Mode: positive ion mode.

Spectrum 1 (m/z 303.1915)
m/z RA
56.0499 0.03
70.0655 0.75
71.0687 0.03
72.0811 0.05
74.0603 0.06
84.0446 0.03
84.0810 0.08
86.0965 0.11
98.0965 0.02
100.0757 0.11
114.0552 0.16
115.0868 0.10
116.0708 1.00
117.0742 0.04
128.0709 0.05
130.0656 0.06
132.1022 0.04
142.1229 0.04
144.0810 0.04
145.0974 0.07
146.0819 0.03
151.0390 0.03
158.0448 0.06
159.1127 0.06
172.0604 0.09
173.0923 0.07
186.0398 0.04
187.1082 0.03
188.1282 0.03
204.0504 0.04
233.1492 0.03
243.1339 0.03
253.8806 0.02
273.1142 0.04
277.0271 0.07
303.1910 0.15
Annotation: Tentative composition C14H27N2O5+. Class: Carboxylic acids and derivatives. RT 1.2 min.
Candidates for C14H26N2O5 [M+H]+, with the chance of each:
9-[[(1S)-4-amino-1-carboxybutyl]amino]-9-oxononanoic acid, NCCCC(NC(=O)CCCCCCCC(=O)O)C(=O)O (20%)
other (80%)
Annotated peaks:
m/z 303.1910 C14H27N2O5+ precursor
m/z 173.0923 C7H13N2O3+
m/z 172.0604 C7H10NO4+
m/z 159.1127 C7H15N2O2+
m/z 158.0448 C6H8NO4+
m/z 145.0974 C6H13N2O2+
m/z 144.0810 C10H10N+
m/z 132.1022 C6H14NO2+
m/z 130.0656 C9H8N+
m/z 128.0709 C6H10NO2+
m/z 116.0708 C5H10NO2+
m/z 115.0868 C5H11N2O+
m/z 114.0552 C5H8NO2+
m/z 100.0757 C5H10NO+
m/z 86.0965 C5H12N+
m/z 84.0810 C5H10N+
m/z 74.0603 C3H8NO+
m/z 72.0811 C4H10N+
m/z 70.0655 C4H8N+

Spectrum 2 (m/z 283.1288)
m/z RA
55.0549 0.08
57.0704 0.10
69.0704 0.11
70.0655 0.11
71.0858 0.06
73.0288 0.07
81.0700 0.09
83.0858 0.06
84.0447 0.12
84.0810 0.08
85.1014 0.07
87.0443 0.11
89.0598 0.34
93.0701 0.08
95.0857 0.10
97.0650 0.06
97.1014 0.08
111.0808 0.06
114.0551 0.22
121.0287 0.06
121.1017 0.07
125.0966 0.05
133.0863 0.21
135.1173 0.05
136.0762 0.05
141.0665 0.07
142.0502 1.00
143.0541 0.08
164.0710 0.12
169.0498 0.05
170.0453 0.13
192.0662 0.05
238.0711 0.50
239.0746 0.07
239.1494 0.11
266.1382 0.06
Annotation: Ion C13H19N2O5+, likely [M+NH4]+ of C13H15NO5; structure open. Class: Carboxylic acids and derivatives. RT 1.1 min.
Annotated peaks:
m/z 238.0711 C11H12NO5+ loss of C2H7N
m/z 192.0662 C10H10NO3+ loss of C3H9NO2
m/z 170.0453 C7H8NO4+
m/z 169.0498 C8H9O4+
m/z 164.0710 C9H10NO2+
m/z 142.0502 C6H8NO3+
m/z 141.0665 C6H9N2O2+
m/z 136.0762 C8H10NO+
m/z 135.1173 C10H15+
m/z 133.0863 C6H13O3+
m/z 125.0966 C8H13O+
m/z 121.1017 C9H13+
m/z 121.0287 C7H5O2+
m/z 114.0551 C5H8NO2+
m/z 111.0808 C7H11O+
m/z 97.1014 C7H13+
m/z 97.0650 C6H9O+
m/z 95.0857 C7H11+
m/z 93.0701 C7H9+
m/z 89.0598 C4H9O2+
m/z 87.0443 C4H7O2+
m/z 85.1014 C6H13+
m/z 84.0810 C5H10N+
m/z 84.0447 C4H6NO+
m/z 83.0858 C6H11+
m/z 81.0700 C6H9+
m/z 73.0288 C3H5O2+
m/z 71.0858 C5H11+
m/z 70.0655 C4H8N+
m/z 69.0704 C5H9+
m/z 57.0704 C4H9+
m/z 55.0549 C4H7+

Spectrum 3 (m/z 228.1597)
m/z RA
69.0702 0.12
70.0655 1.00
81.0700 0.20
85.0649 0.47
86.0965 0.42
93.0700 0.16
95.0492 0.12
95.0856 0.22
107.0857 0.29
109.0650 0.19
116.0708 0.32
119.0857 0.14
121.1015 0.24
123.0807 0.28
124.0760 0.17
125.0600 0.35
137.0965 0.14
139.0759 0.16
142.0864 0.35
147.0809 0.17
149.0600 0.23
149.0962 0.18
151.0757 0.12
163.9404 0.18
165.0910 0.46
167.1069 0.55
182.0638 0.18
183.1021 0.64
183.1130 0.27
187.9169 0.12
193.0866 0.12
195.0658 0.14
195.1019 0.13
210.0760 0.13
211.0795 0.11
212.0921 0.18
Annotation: Composition C12H22NO3+; not identified further. RT 1.6 min.
Annotated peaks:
m/z 183.1021 C10H15O3+ loss of C2H7N
m/z 167.1069 C10H15O2+ loss of C2H7NO
m/z 165.0910 C10H13O2+ loss of C2H9NO
m/z 151.0757 C9H11O2+ loss of C3H11NO
m/z 149.0962 C10H13O+ loss of C2H9NO2
m/z 147.0809 C10H11O+ loss of C2H11NO2
m/z 139.0759 C8H11O2+ loss of C4H11NO
m/z 137.0965 C9H13O+ loss of C3H9NO2
m/z 125.0600 C7H9O2+
m/z 123.0807 C8H11O+
m/z 121.1015 C9H13+
m/z 119.0857 C9H11+
m/z 109.0650 C7H9O+
m/z 107.0857 C8H11+
m/z 95.0856 C7H11+
m/z 95.0492 C6H7O+
m/z 93.0700 C7H9+
m/z 85.0649 C5H9O+
m/z 81.0700 C6H9+
m/z 69.0702 C5H9+

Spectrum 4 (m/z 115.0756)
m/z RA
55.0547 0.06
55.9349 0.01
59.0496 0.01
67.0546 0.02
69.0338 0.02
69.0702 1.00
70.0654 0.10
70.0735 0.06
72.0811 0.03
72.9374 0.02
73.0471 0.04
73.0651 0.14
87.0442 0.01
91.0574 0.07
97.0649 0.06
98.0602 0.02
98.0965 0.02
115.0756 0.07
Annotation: Ion C6H11O2+, likely [M+H]+ of C6H10O2; structure open. RT 1.2 min.
Candidates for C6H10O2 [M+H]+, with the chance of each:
Caprolactone, O=C1CCCCCO1 (31%)
5-Hexanolide, CC1CCCC(=O)O1 (5%)
Gamma-Caprolactone, CCC1CCC(=O)O1 (4%)
other (60%)
Annotated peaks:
m/z 115.0756 C6H11O2+ precursor
m/z 97.0649 C6H9O+ loss of H2O
m/z 73.0651 C4H9O+ loss of C2H2O
m/z 69.0702 C5H9+ loss of CH2O2
m/z 55.0547 C4H7+ loss of C2H4O2

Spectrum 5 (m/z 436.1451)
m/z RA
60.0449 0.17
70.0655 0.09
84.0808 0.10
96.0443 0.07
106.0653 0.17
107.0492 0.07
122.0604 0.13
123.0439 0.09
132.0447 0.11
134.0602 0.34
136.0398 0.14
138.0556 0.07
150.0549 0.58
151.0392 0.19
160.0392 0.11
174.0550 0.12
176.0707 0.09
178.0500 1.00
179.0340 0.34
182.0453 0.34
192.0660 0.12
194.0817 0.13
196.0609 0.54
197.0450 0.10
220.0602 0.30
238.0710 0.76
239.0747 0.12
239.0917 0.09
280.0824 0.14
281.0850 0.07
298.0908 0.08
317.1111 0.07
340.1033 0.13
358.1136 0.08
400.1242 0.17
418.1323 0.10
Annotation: Composition C17H26NO12+; not identified further. RT 1.8 min.
Annotated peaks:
m/z 400.1242 C17H22NO10+ loss of 2 H2O
m/z 358.1136 C15H20NO9+ loss of C2H6O3
m/z 340.1033 C15H18NO8+ loss of C2H8O4
m/z 239.0917 C12H15O5+
m/z 238.0710 C11H12NO5+
m/z 220.0602 C11H10NO4+
m/z 197.0450 C9H9O5+
m/z 196.0609 C9H10NO4+
m/z 194.0817 C10H12NO3+
m/z 192.0660 C10H10NO3+
m/z 182.0453 C8H8NO4+
m/z 179.0340 C9H7O4+
m/z 178.0500 C9H8NO3+
m/z 176.0707 C10H10NO2+
m/z 174.0550 C10H8NO2+
m/z 160.0392 C9H6NO2+
m/z 151.0392 C8H7O3+
m/z 150.0549 C8H8NO2+
m/z 138.0556 C7H8NO2+
m/z 136.0398 C7H6NO2+
m/z 134.0602 C8H8NO+
m/z 132.0447 C8H6NO+
m/z 123.0439 C7H7O2+
m/z 122.0604 C7H8NO+
m/z 107.0492 C7H7O+
m/z 106.0653 C7H8N+
m/z 96.0443 C5H6NO+
m/z 84.0808 C5H10N+
m/z 70.0655 C4H8N+
m/z 60.0449 C2H6NO+

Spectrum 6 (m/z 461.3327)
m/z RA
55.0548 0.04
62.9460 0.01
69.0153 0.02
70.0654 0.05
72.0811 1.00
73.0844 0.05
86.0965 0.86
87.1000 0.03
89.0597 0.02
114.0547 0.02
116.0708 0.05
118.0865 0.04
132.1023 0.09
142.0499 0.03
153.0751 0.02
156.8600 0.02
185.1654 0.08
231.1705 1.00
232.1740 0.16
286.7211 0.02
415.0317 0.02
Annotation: Composition C22H45N4O6+; not identified further. Class: Carboxylic acids and derivatives. RT 0.9 min.
Annotated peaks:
m/z 231.1705 C11H23N2O3+
m/z 185.1654 C10H21N2O+
m/z 132.1023 C6H14NO2+
m/z 118.0865 C5H12NO2+
m/z 116.0708 C5H10NO2+
m/z 86.0965 C5H12N+
m/z 72.0811 C4H10N+
m/z 70.0654 C4H8N+
m/z 55.0548 C4H7+

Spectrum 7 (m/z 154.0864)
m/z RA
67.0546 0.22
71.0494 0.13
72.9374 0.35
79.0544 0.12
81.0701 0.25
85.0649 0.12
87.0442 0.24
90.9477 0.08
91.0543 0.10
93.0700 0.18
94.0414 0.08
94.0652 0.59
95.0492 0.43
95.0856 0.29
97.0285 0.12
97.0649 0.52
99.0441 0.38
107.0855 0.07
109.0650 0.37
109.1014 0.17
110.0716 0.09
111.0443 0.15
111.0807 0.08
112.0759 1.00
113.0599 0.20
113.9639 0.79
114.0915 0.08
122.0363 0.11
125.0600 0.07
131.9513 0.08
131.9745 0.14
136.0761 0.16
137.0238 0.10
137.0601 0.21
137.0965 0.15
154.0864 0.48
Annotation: Composition C8H12NO2+; not identified further. RT 1.1 min.
Annotated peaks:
m/z 154.0864 C8H12NO2+ precursor
m/z 137.0601 C8H9O2+ loss of NH3
m/z 136.0761 C8H10NO+ loss of H2O
m/z 125.0600 C7H9O2+ loss of CH3N
m/z 122.0363 C7H6O2+•
m/z 113.0599 C6H9O2+ loss of C2H3N
m/z 112.0759 C6H10NO+ loss of C2H2O
m/z 111.0807 C7H11O+ loss of HNCO
m/z 111.0443 C6H7O2+ loss of C2H5N
m/z 109.0650 C7H9O+ loss of CH3NO
m/z 99.0441 C5H7O2+ loss of C3H5N
m/z 97.0649 C6H9O+ loss of C2H3NO
m/z 97.0285 C5H5O2+ loss of C3H7N
m/z 95.0856 C7H11+ loss of CHNO2
m/z 95.0492 C6H7O+ loss of C2H5NO
m/z 94.0652 C6H8N+ loss of C2H4O2
m/z 93.0700 C7H9+ loss of CH3NO2
m/z 91.0543 C7H7+ loss of CH5NO2
m/z 87.0442 C4H7O2+ loss of C4H5N
m/z 85.0649 C5H9O+ loss of C3H3NO
m/z 81.0701 C6H9+ loss of C2H3NO2
m/z 79.0544 C6H7+ loss of C2H5NO2
m/z 71.0494 C4H7O+ loss of C4H5NO
m/z 67.0546 C5H7+ loss of C3H5NO2

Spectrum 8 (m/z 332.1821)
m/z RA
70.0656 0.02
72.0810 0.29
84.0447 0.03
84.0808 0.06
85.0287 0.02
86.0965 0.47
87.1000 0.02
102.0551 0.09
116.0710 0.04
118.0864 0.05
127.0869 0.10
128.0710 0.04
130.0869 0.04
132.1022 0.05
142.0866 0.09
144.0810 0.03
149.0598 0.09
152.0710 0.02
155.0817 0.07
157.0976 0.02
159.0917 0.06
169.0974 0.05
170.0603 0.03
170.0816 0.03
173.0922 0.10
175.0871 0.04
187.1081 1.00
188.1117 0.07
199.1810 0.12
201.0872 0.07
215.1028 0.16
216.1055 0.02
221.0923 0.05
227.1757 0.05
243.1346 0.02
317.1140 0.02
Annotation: Ion C14H26N3O6+, likely [M+H]+ of C14H25N3O6; structure open. RT 1.0 min.
Candidates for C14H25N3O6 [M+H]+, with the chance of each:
Asp-Val-Val, CC(C)C(NC(=O)C(NC(=O)C(N)CC(=O)O)C(C)C)C(=O)O (14%)
other (86%)
Annotated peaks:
m/z 227.1757 C12H23N2O2+
m/z 221.0923 C11H13N2O3+
m/z 215.1028 C9H15N2O4+
m/z 201.0872 C8H13N2O4+
m/z 199.1810 C11H23N2O+
m/z 187.1081 C8H15N2O3+
m/z 173.0922 C7H13N2O3+
m/z 169.0974 C8H13N2O2+
m/z 159.0917 C10H11N2+
m/z 155.0817 C7H11N2O2+
m/z 149.0598 C9H9O2+
m/z 142.0866 C7H12NO2+
m/z 132.1022 C6H14NO2+
m/z 127.0869 C6H11N2O+
m/z 118.0864 C5H12NO2+
m/z 116.0710 C5H10NO2+
m/z 102.0551 C4H8NO2+
m/z 86.0965 C5H12N+
m/z 84.0808 C5H10N+
m/z 72.0810 C4H10N+

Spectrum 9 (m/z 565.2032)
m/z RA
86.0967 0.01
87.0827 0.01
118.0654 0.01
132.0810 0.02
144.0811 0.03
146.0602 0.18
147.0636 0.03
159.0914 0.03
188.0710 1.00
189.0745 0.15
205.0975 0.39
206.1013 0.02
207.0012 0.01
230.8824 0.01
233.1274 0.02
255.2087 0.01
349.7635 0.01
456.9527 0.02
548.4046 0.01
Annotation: Unknown. RT 1.1 min.

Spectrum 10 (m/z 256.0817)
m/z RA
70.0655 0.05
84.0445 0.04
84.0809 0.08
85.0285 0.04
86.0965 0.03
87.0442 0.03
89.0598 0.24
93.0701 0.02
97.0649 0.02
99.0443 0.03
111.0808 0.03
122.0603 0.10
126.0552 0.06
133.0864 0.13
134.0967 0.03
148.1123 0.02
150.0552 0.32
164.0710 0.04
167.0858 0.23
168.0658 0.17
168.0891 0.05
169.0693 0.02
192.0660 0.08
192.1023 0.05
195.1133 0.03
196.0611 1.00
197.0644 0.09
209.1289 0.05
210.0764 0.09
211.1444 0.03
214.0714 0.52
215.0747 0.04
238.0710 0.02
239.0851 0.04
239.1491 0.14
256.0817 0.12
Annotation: Ion C11H14NO6+, likely [M+H]+ of C11H13NO6; structure open. RT 1.1 min.
Annotated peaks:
m/z 256.0817 C11H14NO6+ precursor
m/z 214.0714 C9H12NO5+ loss of C2H2O
m/z 210.0764 C10H12NO4+ loss of CH2O2
m/z 196.0611 C9H10NO4+ loss of C2H4O2
m/z 192.0660 C10H10NO3+ loss of CH2O2 + H2O
m/z 168.0658 C8H10NO3+ loss of C3H4O3
m/z 150.0552 C8H8NO2+
m/z 126.0552 C6H8NO2+
m/z 122.0603 C7H8NO+
m/z 89.0598 C4H9O2+
m/z 84.0809 C5H10N+
m/z 70.0655 C4H8N+

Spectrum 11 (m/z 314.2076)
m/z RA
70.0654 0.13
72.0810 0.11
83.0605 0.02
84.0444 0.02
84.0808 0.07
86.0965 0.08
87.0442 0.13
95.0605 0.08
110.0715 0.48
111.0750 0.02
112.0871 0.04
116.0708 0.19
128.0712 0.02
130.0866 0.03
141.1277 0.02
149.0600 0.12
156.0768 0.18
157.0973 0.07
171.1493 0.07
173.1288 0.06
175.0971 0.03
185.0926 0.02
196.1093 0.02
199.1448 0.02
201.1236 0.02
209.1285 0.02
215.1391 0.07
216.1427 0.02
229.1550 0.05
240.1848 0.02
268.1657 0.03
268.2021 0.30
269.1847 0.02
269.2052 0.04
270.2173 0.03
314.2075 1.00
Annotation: Ion C15H28N3O4+, likely [M+H]+ of C15H27N3O4; structure open. RT 1.1 min.
Candidates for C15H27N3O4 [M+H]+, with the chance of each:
Val-Val-Pro, CC(C)C(N)C(=O)NC(C(=O)N1CCCC1C(=O)O)C(C)C (16%)
other (84%)
Annotated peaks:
m/z 314.2075 C15H28N3O4+ precursor
m/z 270.2173 C14H28N3O2+ loss of CO2
m/z 268.2021 C14H26N3O2+ loss of CH2O2
m/z 268.1657 C13H22N3O3+ loss of C2H6O
m/z 229.1550 C11H21N2O3+ loss of C4H7NO
m/z 215.1391 C10H19N2O3+ loss of C5H9NO
m/z 209.1285 C11H17N2O2+
m/z 201.1236 C9H17N2O3+
m/z 185.0926 C8H13N2O3+
m/z 175.0971 C8H15O4+
m/z 173.1288 C8H17N2O2+
m/z 171.1493 C9H19N2O+
m/z 157.0973 C7H13N2O2+
m/z 156.0768 C6H10N3O2+
m/z 149.0600 C9H9O2+
m/z 141.1277 C9H17O+
m/z 130.0866 C6H12NO2+
m/z 116.0708 C5H10NO2+
m/z 112.0871 C5H10N3+
m/z 110.0715 C5H8N3+
m/z 95.0605 C5H7N2+
m/z 87.0442 C4H7O2+
m/z 86.0965 C5H12N+
m/z 84.0808 C5H10N+
m/z 83.0605 C4H7N2+
m/z 72.0810 C4H10N+
m/z 70.0654 C4H8N+

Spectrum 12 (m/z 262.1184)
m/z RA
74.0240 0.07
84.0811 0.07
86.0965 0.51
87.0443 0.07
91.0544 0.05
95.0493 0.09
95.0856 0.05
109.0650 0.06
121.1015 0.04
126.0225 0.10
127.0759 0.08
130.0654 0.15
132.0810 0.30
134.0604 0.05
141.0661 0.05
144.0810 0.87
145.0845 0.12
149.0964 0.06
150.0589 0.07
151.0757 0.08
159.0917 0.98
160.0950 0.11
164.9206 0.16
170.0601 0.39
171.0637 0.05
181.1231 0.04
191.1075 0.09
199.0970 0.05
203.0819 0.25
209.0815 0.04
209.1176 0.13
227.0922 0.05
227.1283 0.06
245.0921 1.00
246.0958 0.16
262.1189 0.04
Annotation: Tentative: Trp-gly (C13H15N3O3, [M+H]+), NC(Cc1c[nH]c2ccccc12)C(=O)NCC(=O)O, or a close isomer. Class: Organic acids and derivatives / Carboxylic acids and derivatives. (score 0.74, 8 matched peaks). RT 1.3 min.
Annotated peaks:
m/z 262.1189 C13H16N3O3+ precursor
m/z 245.0921 C13H13N2O3+ loss of NH3
m/z 203.0819 C11H11N2O2+ loss of C2H5NO
m/z 170.0601 C11H8NO+ loss of C2H8N2O2
m/z 159.0917 C10H11N2+
m/z 144.0810 C10H10N+
m/z 132.0810 C9H10N+
m/z 130.0654 C9H8N+
m/z 74.0240 C2H4NO2+

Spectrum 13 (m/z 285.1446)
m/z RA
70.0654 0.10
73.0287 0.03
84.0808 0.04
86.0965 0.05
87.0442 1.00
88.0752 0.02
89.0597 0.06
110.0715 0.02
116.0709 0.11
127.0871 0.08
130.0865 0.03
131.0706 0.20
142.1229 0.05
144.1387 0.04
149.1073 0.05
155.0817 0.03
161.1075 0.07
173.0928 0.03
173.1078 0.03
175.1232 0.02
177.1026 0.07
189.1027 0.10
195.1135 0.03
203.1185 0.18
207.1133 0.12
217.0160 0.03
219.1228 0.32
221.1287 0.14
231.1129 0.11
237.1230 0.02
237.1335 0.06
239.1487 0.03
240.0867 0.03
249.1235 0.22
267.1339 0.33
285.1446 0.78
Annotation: Ion C13H21N2O5+, likely [M+H]+ of C13H20N2O5; structure open. RT 1.4 min.
Annotated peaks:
m/z 285.1446 C13H21N2O5+ precursor
m/z 267.1339 C13H19N2O4+ loss of H2O
m/z 249.1235 C13H17N2O3+ loss of 2 H2O
m/z 231.1129 C13H15N2O2+ loss of 3 H2O
m/z 221.1287 C12H17N2O2+ loss of CH2O2 + H2O
m/z 219.1228 C10H19O5+ loss of C3H2N2
m/z 207.1133 C11H15N2O2+ loss of C2H6O3
m/z 203.1185 C12H15N2O+ loss of CH6O4
m/z 189.1027 C11H13N2O+ loss of C2H8O4
m/z 177.1026 C10H13N2O+
m/z 161.1075 C10H13N2+
m/z 149.1073 C9H13N2+
m/z 144.1387 C8H18NO+
m/z 142.1229 C8H16NO+
m/z 131.0706 C6H11O3+
m/z 127.0871 C6H11N2O+
m/z 116.0709 C5H10NO2+
m/z 89.0597 C4H9O2+
m/z 87.0442 C4H7O2+
m/z 86.0965 C5H12N+
m/z 84.0808 C5H10N+
m/z 70.0654 C4H8N+

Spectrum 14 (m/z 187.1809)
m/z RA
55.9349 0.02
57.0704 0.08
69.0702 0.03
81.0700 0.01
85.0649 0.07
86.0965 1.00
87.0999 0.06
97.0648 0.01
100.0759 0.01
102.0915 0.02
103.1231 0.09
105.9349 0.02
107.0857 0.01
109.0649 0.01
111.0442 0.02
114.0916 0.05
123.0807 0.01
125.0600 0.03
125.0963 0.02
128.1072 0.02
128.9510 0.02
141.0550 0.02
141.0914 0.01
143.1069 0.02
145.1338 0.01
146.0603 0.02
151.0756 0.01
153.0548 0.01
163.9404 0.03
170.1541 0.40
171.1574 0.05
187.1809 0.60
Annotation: Ion C10H23N2O+, likely [M+H]+ of C10H22N2O; structure open. RT 1.0 min.
Candidates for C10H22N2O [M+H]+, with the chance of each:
C5:0 Cadaverine, CCCCC(=O)NCCCCCN (in silico) (6%)
N-(5-aminopentyl)-3-methylbutanamide, CC(C)CC(=O)NCCCCCN (in silico) (5%)
other (89%)
Annotated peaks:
m/z 187.1809 C10H23N2O+ precursor
m/z 170.1541 C10H20NO+ loss of NH3
m/z 114.0916 C6H12NO+ loss of C4H11N
m/z 103.1231 C5H15N2+ loss of C5H8O
m/z 86.0965 C5H12N+
m/z 85.0649 C5H9O+
m/z 57.0704 C4H9+

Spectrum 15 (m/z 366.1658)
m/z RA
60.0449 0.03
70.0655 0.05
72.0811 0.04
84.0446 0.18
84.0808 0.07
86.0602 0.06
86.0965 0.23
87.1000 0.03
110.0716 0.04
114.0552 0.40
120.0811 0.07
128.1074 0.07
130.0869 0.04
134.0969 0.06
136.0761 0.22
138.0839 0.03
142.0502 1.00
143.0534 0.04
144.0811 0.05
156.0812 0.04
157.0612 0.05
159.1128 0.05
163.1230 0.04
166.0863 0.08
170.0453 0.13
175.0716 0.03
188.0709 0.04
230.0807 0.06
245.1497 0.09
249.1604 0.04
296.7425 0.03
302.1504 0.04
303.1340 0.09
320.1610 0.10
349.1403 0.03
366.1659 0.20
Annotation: Ion C17H24N3O6+, likely [M+H]+ of C17H23N3O6; structure open. RT 1.3 min.
Annotated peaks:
m/z 366.1659 C17H24N3O6+ precursor
m/z 320.1610 C16H22N3O4+ loss of CH2O2
m/z 303.1340 C16H19N2O4+ loss of CH5NO2
m/z 249.1604 C14H21N2O2+
m/z 245.1497 C11H21N2O4+
m/z 230.0807 C13H12NO3+
m/z 170.0453 C7H8NO4+
m/z 166.0863 C9H12NO2+
m/z 163.1230 C10H15N2+
m/z 159.1128 C7H15N2O2+
m/z 157.0612 C6H9N2O3+
m/z 156.0812 C11H10N+
m/z 144.0811 C10H10N+
m/z 142.0502 C6H8NO3+
m/z 136.0761 C8H10NO+
m/z 134.0969 C9H12N+
m/z 128.1074 C7H14NO+
m/z 120.0811 C8H10N+
m/z 114.0552 C5H8NO2+
m/z 110.0716 C5H8N3+
m/z 86.0965 C5H12N+
m/z 86.0602 C4H8NO+
m/z 84.0808 C5H10N+
m/z 84.0446 C4H6NO+
m/z 70.0655 C4H8N+

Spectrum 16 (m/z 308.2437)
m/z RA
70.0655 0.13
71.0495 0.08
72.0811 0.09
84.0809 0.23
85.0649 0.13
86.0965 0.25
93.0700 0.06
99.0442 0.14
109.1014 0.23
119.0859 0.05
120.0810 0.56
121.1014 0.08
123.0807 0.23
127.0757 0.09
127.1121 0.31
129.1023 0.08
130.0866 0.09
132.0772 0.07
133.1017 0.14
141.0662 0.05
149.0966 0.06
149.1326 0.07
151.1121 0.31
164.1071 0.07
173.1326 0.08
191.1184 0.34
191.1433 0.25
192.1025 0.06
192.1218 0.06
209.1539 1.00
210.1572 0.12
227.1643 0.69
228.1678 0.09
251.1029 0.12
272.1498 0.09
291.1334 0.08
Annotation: Composition C15H34NO5+; not identified further. RT 1.1 min.
Annotated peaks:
m/z 227.1643 C13H23O3+ loss of C2H11NO2
m/z 209.1539 C13H21O2+ loss of C2H13NO3
m/z 191.1433 C13H19O+
m/z 164.1071 C10H14NO+
m/z 151.1121 C10H15O+
m/z 149.1326 C11H17+
m/z 149.0966 C10H13O+
m/z 133.1017 C10H13+
m/z 127.1121 C8H15O+
m/z 127.0757 C7H11O2+
m/z 123.0807 C8H11O+
m/z 121.1014 C9H13+
m/z 119.0859 C9H11+
m/z 109.1014 C8H13+
m/z 99.0442 C5H7O2+
m/z 93.0700 C7H9+
m/z 85.0649 C5H9O+
m/z 71.0495 C4H7O+

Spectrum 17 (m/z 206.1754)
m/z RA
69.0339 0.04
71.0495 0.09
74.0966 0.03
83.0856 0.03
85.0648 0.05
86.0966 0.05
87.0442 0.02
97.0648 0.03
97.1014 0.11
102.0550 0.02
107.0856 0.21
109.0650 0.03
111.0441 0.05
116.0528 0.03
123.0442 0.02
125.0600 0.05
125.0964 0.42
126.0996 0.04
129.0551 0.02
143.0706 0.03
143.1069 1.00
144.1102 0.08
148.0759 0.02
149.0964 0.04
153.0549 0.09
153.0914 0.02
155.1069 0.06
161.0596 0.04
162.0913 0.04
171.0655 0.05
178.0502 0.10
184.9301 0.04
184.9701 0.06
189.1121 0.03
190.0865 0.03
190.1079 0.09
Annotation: Ion C10H24NO3+, likely [M+NH4]+ of C10H20O3; structure open. RT 0.9 min.
Annotated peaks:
m/z 143.1069 C8H15O2+ loss of C2H9NO
m/z 125.0964 C8H13O+ loss of C2H11NO2
m/z 107.0856 C8H11+ loss of C2H13NO3
m/z 97.1014 C7H13+
m/z 85.0648 C5H9O+
m/z 71.0495 C4H7O+
m/z 69.0339 C4H5O+

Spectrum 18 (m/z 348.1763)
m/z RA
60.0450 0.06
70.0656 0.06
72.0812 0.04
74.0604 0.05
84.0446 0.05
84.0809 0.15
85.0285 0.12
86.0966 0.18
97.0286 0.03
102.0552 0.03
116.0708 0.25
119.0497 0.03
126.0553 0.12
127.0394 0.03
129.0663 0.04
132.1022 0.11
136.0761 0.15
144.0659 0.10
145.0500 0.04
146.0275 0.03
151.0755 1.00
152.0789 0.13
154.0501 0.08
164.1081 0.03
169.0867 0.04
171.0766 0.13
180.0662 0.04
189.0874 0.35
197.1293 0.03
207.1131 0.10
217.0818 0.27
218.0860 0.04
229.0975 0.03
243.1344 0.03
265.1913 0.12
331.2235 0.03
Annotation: Tentative composition C14H26N3O7+. RT 1.0 min.
Annotated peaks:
m/z 217.0818 C8H13N2O5+
m/z 207.1131 C11H15N2O2+
m/z 189.0874 C7H13N2O4+
m/z 180.0662 C9H10NO3+
m/z 171.0766 C7H11N2O3+
m/z 154.0501 C7H8NO3+
m/z 151.0755 C9H11O2+
m/z 144.0659 C6H10NO3+
m/z 136.0761 C8H10NO+
m/z 132.1022 C6H14NO2+
m/z 126.0553 C6H8NO2+
m/z 116.0708 C5H10NO2+
m/z 86.0966 C5H12N+
m/z 85.0285 C4H5O2+
m/z 84.0809 C5H10N+
m/z 84.0446 C4H6NO+
m/z 74.0604 C3H8NO+
m/z 70.0656 C4H8N+
m/z 60.0450 C2H6NO+

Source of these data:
Species: Homo sapiens
Acquired on: Q Exactive
Study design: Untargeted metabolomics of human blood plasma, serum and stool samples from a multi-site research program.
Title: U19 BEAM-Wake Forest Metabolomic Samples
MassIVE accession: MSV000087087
